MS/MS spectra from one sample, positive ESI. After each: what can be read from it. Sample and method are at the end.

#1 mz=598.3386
big peaks [over 20%]: 107.0493 [C7H7O+],149.0952 [C10H13O+],267.1723 [C19H23O+],277.1567 [C20H21O+],295.1676 [C20H23O2+],313.1784 [C20H25O3+]
mid-size peaks [5 to 20%]: 171.1165 [C13H15+],173.0955 [C12H13O+],211.1084,225.1273 [C16H17O+],227.1044 [C15H15O2+],237.1251 [C17H17O+],239.1052 [C16H15O2+],249.1626 [C19H21+],253.1195 [C17H17O2+],268.1777,296.1691,355.1897 [C22H27O4+]
Call: C34H48NO8+; most likely C34H44O8 as [M+NH4]+. No structure assigned. Class: Prenol lipids. Estimated probability 0.96. Elutes at 10.7 min.

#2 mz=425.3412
big peaks [over 20%]: 191.1804,407.3285 [C29H43O+ loss of H2O],425.3400 [C29H45O2+ precursor]
mid-size peaks [5 to 20%]: 95.0857 [C7H11+],109.1005 [C8H13+],121.1012,149.1333,159.1166 [C12H15+],161.1306,177.1621 [C13H21+],187.1466 [C14H19+],189.1631,201.1645 [C15H21+],203.1806,205.1583 [C14H21O+],217.1935 [C16H25+],219.1756 [C15H23O+],408.3315
Call: Composition C29H45O2+; not identified further. Estimated probability 1.00. Elutes at 10.7 min.

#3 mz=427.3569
big peaks [over 20%]: 427.3554 [C29H47O2+ precursor]
mid-size peaks [5 to 20%]: 191.1776,205.1580 [C14H21O+],219.1731 [C15H23O+],409.3440 [C29H45O+ loss of H2O]
small peaks [up to 5%]: 109.1009 [C8H13+],121.0997,135.0803 [C9H11O+],135.1172,149.1333,161.1307,163.1495,189.1638,201.1666,203.1787,313.2519 [C22H33O+],391.3343 [C29H43+ loss of 2 H2O],410.3483
Call: C29H47O2+; most likely C29H46O2 as [M+H]+. No structure assigned. Class: Prenol lipids. Estimated probability 0.97. Elutes at 10.8 min.

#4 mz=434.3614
big peaks [over 20%]: 399.3242 [C27H43O2+ loss of H2O + NH3],400.3291
mid-size peaks [5 to 20%]: 175.1463 [C13H19+],203.1786,223.1689 [C14H23O2+],243.2081 [C18H27+],417.3345 [C27H45O3+ loss of NH3],434.3607 [C27H48NO3+ precursor]
small peaks [up to 5%]: 149.1332,161.1335,163.1483,177.1625,189.1601,195.1376,229.1907,235.1669,381.3170,416.3500
Call: Best ion formula, uncertain: C27H48NO3+. This ion alone may not settle the call. Estimated probability 0.50. Elutes at 10.8 min.

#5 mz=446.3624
big peaks [over 20%]: 411.3251 [C28H43O2+ loss of H2O + NH3],429.3354 [C28H45O3+ loss of NH3],430.3380,446.3616 [C28H48NO3+ precursor]
mid-size peaks [5 to 20%]: 201.1628 [C15H21+],369.3135 [C26H41O+ loss of C2H7NO2],393.3123 [C28H41O+ loss of 2 H2O + NH3],412.3288,428.3353,428.3463
small peaks [up to 5%]: 177.1657,193.1565,203.1440,205.1593 [C14H21O+],219.1721,370.3117,383.3281,394.3196
Call: Composition C28H48NO3+; not identified further. Estimated probability 1.00. Elutes at 10.9 min.

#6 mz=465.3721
big peaks [over 20%]: 465.3723 [C32H49O2+ precursor]
mid-size peaks [5 to 20%]: 109.1010 [C8H13+],177.1627 [C13H21+],299.1987 [C20H27O2+],405.3494 [C30H45+ loss of C2H4O2]
small peaks [up to 5%]: 137.1342,145.0986,149.1337,163.1457,165.1647 [C12H21+],187.1477 [C14H19+],239.1794 [C18H23+],267.2100 [C20H27+],313.2120 [C21H29O2+],315.2278 [C21H31O2+],341.2469 [C23H33O2+],404.3325,406.3556
Call: Composition C32H49O2+; not identified further. Estimated probability 0.96. Elutes at 10.9 min.

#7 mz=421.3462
big peaks [over 20%]: 109.1013 [C8H13+],421.3449 [C30H45O+ precursor]
mid-size peaks [5 to 20%]: 135.1171,149.1321,163.1473,189.1635,191.1814,285.2219 [C20H29O+],343.2970 [C24H39O+ loss of C6H6],387.3240,403.3303 [C30H43+ loss of H2O],404.3261,405.3360
small peaks [up to 5%]: 123.1163,137.1298,147.1163 [C11H15+],151.1126 [C10H15O+],217.1967 [C16H25+]
Call: Composition C30H45O+; not identified further. This ion alone may not settle the call. Estimated probability 0.93. Elutes at 10.9 min.

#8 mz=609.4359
big peaks [over 20%]: 393.3491,411.3608 [C29H47O+],429.3719 [C29H49O2+]
mid-size peaks [5 to 20%]: 157.1016 [C12H13+],173.1320 [C13H17+],191.0547 [C7H11O6+],383.3672 [C28H47+],394.3519,412.3636
small peaks [up to 5%]: 127.0405 [C6H7O3+],145.1003,159.1170 [C12H15+],161.1333,173.0466,175.1136,239.1771,271.2077,317.2844
Call: C35H61O8+; most likely C35H60O8 as [M+H]+. No structure assigned. Class: Steroids and steroid derivatives. Estimated probability 0.93. Elutes at 11.0 min.

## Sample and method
Source given for the study: eudicotyledons
Mass spectrometer: Maxis II q-TOF
Preparation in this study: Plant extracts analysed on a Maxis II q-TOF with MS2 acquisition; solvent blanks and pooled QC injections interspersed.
Dataset: Various plant parts
Repository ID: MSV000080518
